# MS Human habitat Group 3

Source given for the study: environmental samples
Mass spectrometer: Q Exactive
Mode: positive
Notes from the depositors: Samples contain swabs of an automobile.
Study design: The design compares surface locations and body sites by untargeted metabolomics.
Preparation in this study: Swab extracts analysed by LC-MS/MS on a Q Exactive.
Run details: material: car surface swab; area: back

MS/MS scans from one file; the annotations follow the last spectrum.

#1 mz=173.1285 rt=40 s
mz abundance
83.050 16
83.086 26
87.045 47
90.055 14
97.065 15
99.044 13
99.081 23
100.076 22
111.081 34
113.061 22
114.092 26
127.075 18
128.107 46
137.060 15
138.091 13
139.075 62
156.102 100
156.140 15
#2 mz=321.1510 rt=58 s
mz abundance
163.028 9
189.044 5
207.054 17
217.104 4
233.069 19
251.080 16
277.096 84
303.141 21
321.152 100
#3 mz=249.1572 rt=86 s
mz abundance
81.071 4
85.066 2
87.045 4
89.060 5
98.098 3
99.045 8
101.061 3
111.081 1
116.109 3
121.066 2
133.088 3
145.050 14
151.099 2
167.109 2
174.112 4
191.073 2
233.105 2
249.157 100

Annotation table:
1 (173.1285): Composition C8H17N2O2+; not identified further. Confidence 1.00.
Peak assignments: m/z 83.050 C5H7O+ loss of C3H10N2O; m/z 83.086 C6H11+ loss of C2H6N2O2; m/z 87.045 C4H7O2+ loss of C4H10N2; m/z 90.055 C3H8NO2+ loss of C5H9N; m/z 97.065 C6H9O+ loss of C2H8N2O; m/z 99.044 C5H7O2+ loss of C3H10N2; m/z 99.081 C6H11O+ loss of C2H6N2O; m/z 100.076 C5H10NO+ loss of C3H7NO; m/z 111.081 C7H11O+ loss of CH6N2O; m/z 114.092 C6H12NO+ loss of C2H5NO; m/z 127.075 C7H11O2+ loss of CH6N2; m/z 128.107 C7H14NO+ loss of CH3NO; m/z 138.091 C8H12NO+ loss of H2O + NH3; m/z 156.102 C8H14NO2+ loss of NH3
2 (321.1510): Unknown.
3 (249.1572): Composition C12H22N2NaO2+; not identified further. Another ion of the same compound would help confirm this. Confidence 0.94.
Peak assignments: m/z 81.071 C6H9+; m/z 87.045 C4H7O2+; m/z 99.045 C5H7O2+; m/z 111.081 C7H11O+; m/z 151.099 C9H13NO+•; m/z 249.157 precursor
